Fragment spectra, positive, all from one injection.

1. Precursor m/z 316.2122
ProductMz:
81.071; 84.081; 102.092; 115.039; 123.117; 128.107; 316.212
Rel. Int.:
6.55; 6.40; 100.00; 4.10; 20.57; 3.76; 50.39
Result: Ion C16H30NO5+, likely [M+H]+ of C16H29NO5; structure open. RT 2.6 min.
Possible structures for C16H29NO5 [M+H]+ (probability): COC(=O)CCC(=O)OCCN1C(C)(C)CC(O)CC1(C)C 11%; CC1(C)CC(OC(=O)CCCC(=O)O)CC(C)(C)N1CCO (in silico) 3%; COC(=O)CCC(=O)OC1CC(C)(C)N(CCO)C(C)(C)C1 (in silico) 3%; not listed 83%
Assigned peaks: 81.071 = C6H9+; 84.081 = C5H10N+; 102.092 = C5H12NO+; 115.039 = C5H7O3+; 123.117 = C9H15+; 316.212 = C16H30NO5+ precursor

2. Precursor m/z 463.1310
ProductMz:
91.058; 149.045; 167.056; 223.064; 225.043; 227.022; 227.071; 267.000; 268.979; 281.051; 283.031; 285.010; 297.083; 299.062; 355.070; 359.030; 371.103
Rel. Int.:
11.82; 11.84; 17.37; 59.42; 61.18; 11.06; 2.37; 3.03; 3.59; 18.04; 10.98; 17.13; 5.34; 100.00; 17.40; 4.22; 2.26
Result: C23H25F3N2O5S, [M+H-2H2O]+, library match (level 2). SMILES CC1CN(c2ccc(OC(F)(F)F)cc2)CC(C)N1S(=O)(=O)c1cccc2c1CC(C(=O)O)C2. RT 7.8 min.
Assigned peaks: 91.058 = C4H11S+; 355.070 = C19H10F3N2O2+; 359.030 = C17H9F2N2O3S+

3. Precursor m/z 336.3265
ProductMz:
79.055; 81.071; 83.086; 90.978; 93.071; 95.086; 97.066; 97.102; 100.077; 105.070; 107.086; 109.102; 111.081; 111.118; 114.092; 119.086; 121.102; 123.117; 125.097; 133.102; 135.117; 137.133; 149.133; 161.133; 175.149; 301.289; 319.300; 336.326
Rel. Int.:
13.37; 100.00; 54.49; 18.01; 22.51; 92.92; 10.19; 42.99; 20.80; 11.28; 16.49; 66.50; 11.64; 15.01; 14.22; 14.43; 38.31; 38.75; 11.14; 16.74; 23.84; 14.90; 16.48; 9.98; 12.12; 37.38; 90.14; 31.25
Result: Ion C22H42NO+, likely [M+H]+ of C22H41NO; structure open. RT 9.7 min.
Assigned peaks: 79.055 = C6H7+; 81.071 = C6H9+; 83.086 = C6H11+; 93.071 = C7H9+; 95.086 = C7H11+; 97.066 = C6H9O+; 97.102 = C7H13+; 100.077 = C5H10NO+; 105.070 = C8H9+; 107.086 = C8H11+; 109.102 = C8H13+; 111.081 = C7H11O+; 111.118 = C8H15+; 114.092 = C6H12NO+; 119.086 = C9H11+; 121.102 = C9H13+; 123.117 = C9H15+; 125.097 = C8H13O+; 133.102 = C10H13+; 135.117 = C10H15+; 137.133 = C10H17+; 149.133 = C11H17+; 161.133 = C12H17+; 175.149 = C13H19+; 301.289 = C22H37+ (H2O + NH3 lost); 319.300 = C22H39O+ (NH3 lost); 336.326 = C22H42NO+ precursor

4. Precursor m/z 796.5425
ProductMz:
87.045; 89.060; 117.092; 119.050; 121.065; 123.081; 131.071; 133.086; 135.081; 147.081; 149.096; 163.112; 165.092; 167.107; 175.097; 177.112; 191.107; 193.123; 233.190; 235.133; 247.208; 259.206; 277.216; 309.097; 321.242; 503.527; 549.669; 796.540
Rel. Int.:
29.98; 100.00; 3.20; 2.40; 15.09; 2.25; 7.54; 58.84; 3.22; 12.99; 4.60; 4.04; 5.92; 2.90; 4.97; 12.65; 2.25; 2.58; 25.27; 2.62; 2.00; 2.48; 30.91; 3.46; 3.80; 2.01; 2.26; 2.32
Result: Ion C40H78NO14+, likely [M+NH4]+ of C40H74O14; structure open. Likely class: Benzene and substituted derivatives. RT 6.0 min.
Possible structures for C40H74O14 [M+NH4]+ (probability): Triton X-100.13, CC(C)(C)CC(C)(C)c1ccc(OCCOCCOCCOCCOCCOCCOCCOCCOCCOCCOCCOCCOCCO)cc1 48%; CCCCCCCCc1ccc(OCCOCCOCCOCCOCCOCCOCCOCCOCCOCCOCCOCCOCCO)cc1 15%; not listed 37%
Assigned peaks: 87.045 = C4H7O2+; 89.060 = C4H9O2+; 121.065 = C8H9O+; 131.071 = C6H11O3+; 133.086 = C6H13O3+; 147.081 = C10H11O+; 149.096 = C10H13O+; 163.112 = C11H15O+; 165.092 = C10H13O2+; 175.097 = C8H15O4+; 177.112 = C8H17O4+; 233.190 = C16H25O+; 277.216 = C18H29O2+; 796.540 = C40H78NO14+ precursor

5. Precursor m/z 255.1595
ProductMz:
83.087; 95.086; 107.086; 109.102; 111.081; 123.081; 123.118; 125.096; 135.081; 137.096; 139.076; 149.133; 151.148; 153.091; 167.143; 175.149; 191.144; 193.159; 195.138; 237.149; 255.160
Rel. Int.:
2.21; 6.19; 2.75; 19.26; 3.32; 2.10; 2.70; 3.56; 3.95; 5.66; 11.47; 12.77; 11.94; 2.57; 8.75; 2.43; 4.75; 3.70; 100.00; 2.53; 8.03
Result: The ion is C14H23O4+. RT 4.8 min.
Assigned peaks: 95.086 = C7H11+; 109.102 = C8H13+; 137.096 = C9H13O+; 139.076 = C8H11O2+; 149.133 = C11H17+; 151.148 = C11H19+; 167.143 = C11H19O+ (C3H4O3 lost); 191.144 = C13H19O+ (CH2O2 + H2O lost); 195.138 = C12H19O2+ (C2H4O2 lost); 255.160 = C14H23O4+ precursor

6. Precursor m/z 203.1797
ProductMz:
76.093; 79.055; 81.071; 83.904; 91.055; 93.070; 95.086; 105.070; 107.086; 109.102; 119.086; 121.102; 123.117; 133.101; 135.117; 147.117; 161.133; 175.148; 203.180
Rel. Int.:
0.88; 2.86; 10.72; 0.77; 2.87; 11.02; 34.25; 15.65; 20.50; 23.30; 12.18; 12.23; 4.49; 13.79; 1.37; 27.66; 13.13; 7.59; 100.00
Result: The ion is C15H23+. RT 4.8 min.
Assigned peaks: 79.055 = C6H7+; 81.071 = C6H9+; 91.055 = C7H7+; 93.070 = C7H9+; 95.086 = C7H11+; 105.070 = C8H9+ (C7H14 lost); 107.086 = C8H11+ (C7H12 lost); 109.102 = C8H13+ (C7H10 lost); 119.086 = C9H11+ (C6H12 lost); 121.102 = C9H13+ (C6H10 lost); 123.117 = C9H15+ (C6H8 lost); 133.101 = C10H13+ (C5H10 lost); 135.117 = C10H15+ (C5H8 lost); 147.117 = C11H15+ (C4H8 lost); 161.133 = C12H17+ (C3H6 lost); 175.148 = C13H19+ (C2H4 lost); 203.180 = C15H23+ precursor

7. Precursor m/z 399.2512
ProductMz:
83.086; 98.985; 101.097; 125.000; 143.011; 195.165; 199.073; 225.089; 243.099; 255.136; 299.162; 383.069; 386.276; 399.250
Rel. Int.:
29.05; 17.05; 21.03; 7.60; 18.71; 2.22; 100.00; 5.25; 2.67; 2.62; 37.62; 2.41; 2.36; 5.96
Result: Neutral formula C18H39O7P ([M+H]+); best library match Tri(butoxyethyl)phosphate, SMILES C(COP(=O)(OCCOCCCC)OCCOCCCC)OCCCC. RT 6.4 min.
Assigned peaks: 83.086 = C6H11+; 98.985 = H4O4P+; 101.097 = C6H13O+ (*CCOCCCC); 125.000 = C2H6O4P+; 143.011 = C2H8O5P+; 199.073 = C6H16O5P+; 225.089 = C8H18O5P+; 243.099 = C8H20O6P+; 255.136 = C10H24O5P+; 299.162 = C12H28O6P+ (*OP(=O)(OCCOCCCC)OCCOCCCC); 399.250 = C18H40O7P+ precursor

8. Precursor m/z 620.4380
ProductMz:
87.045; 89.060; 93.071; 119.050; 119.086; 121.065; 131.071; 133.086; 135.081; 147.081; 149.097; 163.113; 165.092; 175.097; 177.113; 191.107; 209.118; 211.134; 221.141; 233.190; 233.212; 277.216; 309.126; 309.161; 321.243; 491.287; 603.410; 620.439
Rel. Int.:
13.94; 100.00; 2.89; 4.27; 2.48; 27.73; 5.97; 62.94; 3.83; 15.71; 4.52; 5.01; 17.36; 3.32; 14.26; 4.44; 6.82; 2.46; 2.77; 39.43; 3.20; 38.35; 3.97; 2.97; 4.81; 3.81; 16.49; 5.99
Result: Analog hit: Nonoxynol-9 | CCCCCCCCCc1ccc(OCCOCCOCCOCCOCCOCCOCCOCCOCCO)cc1 | [M+NH4]+ | delta -14.0157 | -CH2. Formula C32H58O10, [M+NH4]+. Most simply one CH2 fewer (demethylated form or lower homolog), position undetermined. The scaffold is a hypothesis. RT 6.1 min.
Assigned peaks: 87.045 = C4H7O2+; 89.060 = C4H9O2+; 93.071 = C7H9+; 119.050 = C8H7O+; 119.086 = C9H11+; 121.065 = C8H9O+; 131.071 = C6H11O3+; 133.086 = C6H13O3+; 135.081 = C9H11O+; 147.081 = C10H11O+; 149.097 = C10H13O+; 163.113 = C11H15O+; 165.092 = C10H13O2+; 175.097 = C8H15O4+; 177.113 = C8H17O4+; 191.107 = C12H15O2+; 209.118 = C12H17O3+; 211.134 = C12H19O3+; 221.141 = C10H21O5+; 233.190 = C16H25O+; 277.216 = C18H29O2+; 321.243 = C20H33O3+; 491.287 = C24H43O10+; 603.410 = C32H59O10+ (NH3 lost); 620.439 = C32H62NO10+ precursor

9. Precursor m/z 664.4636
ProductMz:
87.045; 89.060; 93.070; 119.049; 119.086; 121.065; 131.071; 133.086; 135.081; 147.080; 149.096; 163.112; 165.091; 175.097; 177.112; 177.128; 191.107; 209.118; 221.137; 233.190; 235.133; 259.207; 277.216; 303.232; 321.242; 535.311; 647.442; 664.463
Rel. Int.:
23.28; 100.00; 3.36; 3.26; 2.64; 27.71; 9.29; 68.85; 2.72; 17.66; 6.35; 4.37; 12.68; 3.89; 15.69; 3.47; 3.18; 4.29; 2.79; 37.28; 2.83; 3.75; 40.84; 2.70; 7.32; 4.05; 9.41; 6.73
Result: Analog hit: Nonoxynol-9 | CCCCCCCCCc1ccc(OCCOCCOCCOCCOCCOCCOCCOCCOCCO)cc1 | [M+NH4]+ | delta +30.0106 | +CH2O. Ion C34H66NO11+, neutral C34H62O11. The formula is firmer than the structure. RT 6.1 min.
Assigned peaks: 87.045 = C4H7O2+; 89.060 = C4H9O2+; 93.070 = C7H9+; 119.049 = C8H7O+; 119.086 = C9H11+; 121.065 = C8H9O+; 131.071 = C6H11O3+; 133.086 = C6H13O3+; 135.081 = C9H11O+; 147.080 = C10H11O+; 149.096 = C10H13O+; 163.112 = C11H15O+; 165.091 = C10H13O2+; 175.097 = C8H15O4+; 177.112 = C8H17O4+; 191.107 = C12H15O2+; 209.118 = C12H17O3+; 277.216 = C18H29O2+; 303.232 = C20H31O2+; 321.242 = C20H33O3+; 647.442 = C34H63O11+ (NH3 lost); 664.463 = C34H66NO11+ precursor

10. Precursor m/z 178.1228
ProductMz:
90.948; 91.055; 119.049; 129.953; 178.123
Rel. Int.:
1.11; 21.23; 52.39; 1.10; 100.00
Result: The ion is C11H16NO+. RT 0.6 min.
Assigned peaks: 91.055 = C7H7+ (C4H9NO lost); 119.049 = C8H7O+ (C3H9N lost); 178.123 = C11H16NO+ precursor

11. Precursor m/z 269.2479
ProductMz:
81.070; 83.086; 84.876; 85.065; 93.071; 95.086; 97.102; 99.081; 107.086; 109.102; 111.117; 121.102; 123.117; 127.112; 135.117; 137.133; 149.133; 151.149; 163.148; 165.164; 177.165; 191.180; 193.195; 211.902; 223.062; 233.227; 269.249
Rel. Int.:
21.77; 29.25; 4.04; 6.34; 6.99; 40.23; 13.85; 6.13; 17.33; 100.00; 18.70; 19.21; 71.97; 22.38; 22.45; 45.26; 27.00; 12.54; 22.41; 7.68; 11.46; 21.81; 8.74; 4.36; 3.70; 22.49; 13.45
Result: Ion C17H33O2+, likely [M+H]+ of C17H32O2; structure open. RT 6.6 min.
Assigned peaks: 81.070 = C6H9+; 83.086 = C6H11+; 85.065 = C5H9O+; 93.071 = C7H9+; 95.086 = C7H11+; 97.102 = C7H13+; 99.081 = C6H11O+; 107.086 = C8H11+; 109.102 = C8H13+; 111.117 = C8H15+; 121.102 = C9H13+; 123.117 = C9H15+; 127.112 = C8H15O+; 135.117 = C10H15+; 137.133 = C10H17+; 151.149 = C11H19+; 165.164 = C12H21+; 191.180 = C14H23+ (C3H10O2 lost); 193.195 = C14H25+ (C3H8O2 lost); 233.227 = C17H29+ (2 H2O lost); 269.249 = C17H33O2+ precursor

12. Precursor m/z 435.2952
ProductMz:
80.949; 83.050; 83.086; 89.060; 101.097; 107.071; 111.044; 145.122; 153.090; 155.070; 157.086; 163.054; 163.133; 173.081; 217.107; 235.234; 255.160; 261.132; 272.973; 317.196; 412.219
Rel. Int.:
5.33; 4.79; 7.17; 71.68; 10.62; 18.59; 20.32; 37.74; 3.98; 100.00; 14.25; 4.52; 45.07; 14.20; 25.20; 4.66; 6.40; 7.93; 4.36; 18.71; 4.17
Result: [M+H]+, C22H42O8, CCCCOCCOCCOC(=O)CCCCC(=O)OCCOCCOCCCC, Bis[2-(2-butoxyethoxy)ethyl] hexandioate [level 2]. RT 6.2 min.
Assigned peaks: 83.050 = C5H7O+; 83.086 = C6H11+; 89.060 = C4H9O2+; 101.097 = C6H13O+ (*CCOCCCC); 107.071 = C4H11O3+; 111.044 = C6H7O2+; 145.122 = C8H17O2+ (*CCOCCOCCCC); 155.070 = C8H11O3+; 157.086 = C8H13O3+; 163.133 = C8H19O3+ (*OCCOCCOCCCC); 173.081 = C8H13O4+; 217.107 = C10H17O5+; 317.196 = C16H29O6+ (*CCOC(=O)CCCCC(=O)OCCOCCOCCCC)

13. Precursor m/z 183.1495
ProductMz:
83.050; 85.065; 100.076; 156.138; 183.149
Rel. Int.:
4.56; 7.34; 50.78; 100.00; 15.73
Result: The ion is C10H19N2O+. RT 4.0 min.
Assigned peaks: 83.050 = C5H7O+; 85.065 = C5H9O+ (C5H10N2 lost); 100.076 = C5H10NO+ (C5H9N lost); 156.138 = C9H18NO+ (HCN lost); 183.149 = C10H19N2O+ precursor

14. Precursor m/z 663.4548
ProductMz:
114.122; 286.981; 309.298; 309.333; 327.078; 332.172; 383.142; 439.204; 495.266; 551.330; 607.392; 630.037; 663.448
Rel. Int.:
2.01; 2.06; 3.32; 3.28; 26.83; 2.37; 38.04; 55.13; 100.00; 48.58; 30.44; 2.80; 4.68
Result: Level 2: Tris(2,4-di-tert-butylphenyl)phosphate | C42H63O4P | [M+H]+ | CC(C)(C)c1ccc(OP(=O)(Oc2ccc(C(C)(C)C)cc2C(C)(C)C)Oc2ccc(C(C)(C)C)cc2C(C)(C)C)c(C(C)(C)C)c1. RT 10.2 min.
Assigned peaks: 383.142 = C22H24O4P+; 439.204 = C26H32O4P+; 495.266 = C30H40O4P+; 551.330 = C34H48O4P+; 607.392 = C38H56O4P+ (C4H8 lost)

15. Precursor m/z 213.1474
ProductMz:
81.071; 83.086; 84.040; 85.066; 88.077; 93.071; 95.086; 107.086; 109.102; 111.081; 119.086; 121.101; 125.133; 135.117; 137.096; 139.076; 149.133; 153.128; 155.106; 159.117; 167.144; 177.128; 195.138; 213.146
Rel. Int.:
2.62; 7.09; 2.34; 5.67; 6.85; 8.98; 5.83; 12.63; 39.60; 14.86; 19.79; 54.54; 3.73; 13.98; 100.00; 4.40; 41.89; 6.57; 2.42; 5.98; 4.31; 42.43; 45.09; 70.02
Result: Unknown. RT 4.3 min.

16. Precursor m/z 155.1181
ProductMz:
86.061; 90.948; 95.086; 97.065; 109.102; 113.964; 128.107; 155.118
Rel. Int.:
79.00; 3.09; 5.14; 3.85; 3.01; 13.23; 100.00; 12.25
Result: Ion C8H15N2O+, likely [M+H]+ of C8H14N2O; structure open. RT 3.1 min.
Possible structures for C8H14N2O [M+H]+ (probability): 4-propan-2-ylmorpholine-3-carbonitrile, CC(C)N1CCOCC1C#N 14%; 2-methyl-2-morpholin-4-ylpropanenitrile, CC(C)(C#N)N1CCOCC1 3%; not listed 83%
Assigned peaks: 86.061 = C4H8NO+ (C4H7N lost); 95.086 = C7H11+ (CH4N2O lost); 128.107 = C7H14NO+ (HCN lost); 155.118 = C8H15N2O+ precursor

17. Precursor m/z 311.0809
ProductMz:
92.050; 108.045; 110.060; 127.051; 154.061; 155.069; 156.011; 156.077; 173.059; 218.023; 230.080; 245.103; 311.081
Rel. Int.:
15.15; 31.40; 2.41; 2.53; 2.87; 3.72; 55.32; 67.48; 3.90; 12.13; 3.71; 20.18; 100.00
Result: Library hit: Sulfadimethoxine; C12H14N4O4S; [M+H]+; COc1cc(NS(=O)(=O)c2ccc(N)cc2)nc(OC)n1. RT 4.0 min.
Assigned peaks: 92.050 = C6H6N+ (*c1ccc(N)cc1); 108.045 = C6H6NO+; 110.060 = C6H8NO+; 127.051 = C5H7N2O2+; 154.061 = C6H8N3O2+ (*Nc1cc(OC)nc(OC)n1); 156.011 = C6H6NO2S+ (*S(=O)(=O)c1ccc(N)cc1); 156.077 = C6H10N3O2+ (*Nc1cc(OC)nc(OC)n1); 218.023 = C6H8N3O4S+ (*S(=O)(=O)Nc1cc(OC)nc(OC)n1); 245.103 = C12H13N4O2+ (H2O2S lost); 311.081 = C12H15N4O4S+ precursor

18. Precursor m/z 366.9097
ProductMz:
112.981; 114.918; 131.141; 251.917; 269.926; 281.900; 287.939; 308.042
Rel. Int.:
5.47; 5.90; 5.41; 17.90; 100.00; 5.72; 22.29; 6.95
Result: Unknown. RT 0.8 min.

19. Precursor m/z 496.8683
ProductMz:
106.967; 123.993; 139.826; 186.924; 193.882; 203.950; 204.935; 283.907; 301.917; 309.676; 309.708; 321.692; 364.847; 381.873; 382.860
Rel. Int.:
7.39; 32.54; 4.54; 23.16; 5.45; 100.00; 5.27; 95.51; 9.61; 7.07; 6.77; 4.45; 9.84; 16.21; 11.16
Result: No annotation. RT 0.8 min.

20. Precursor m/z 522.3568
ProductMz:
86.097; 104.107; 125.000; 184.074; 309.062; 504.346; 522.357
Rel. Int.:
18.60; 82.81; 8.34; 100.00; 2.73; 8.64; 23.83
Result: [M+H]+ of LPC 18:1, C26H52NO7P (rule-based lipid annotation). RT 5.9 min.
Assigned peaks: 86.097 = C5H12N+; 104.107 = C5H14NO+; 125.000 = C2H6O4P+; 184.074 = C5H15NO4P+; 504.346 = C26H51NO6P+ (H2O lost); 522.357 = C26H53NO7P+ precursor

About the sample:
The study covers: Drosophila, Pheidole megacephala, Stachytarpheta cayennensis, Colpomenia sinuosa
Mass spectrometer: Q Exactive
Extract: methanol-water (7:3)
Method: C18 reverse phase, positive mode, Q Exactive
Latitude and longitude as deposited: 21.64 N, 158.06 W
Data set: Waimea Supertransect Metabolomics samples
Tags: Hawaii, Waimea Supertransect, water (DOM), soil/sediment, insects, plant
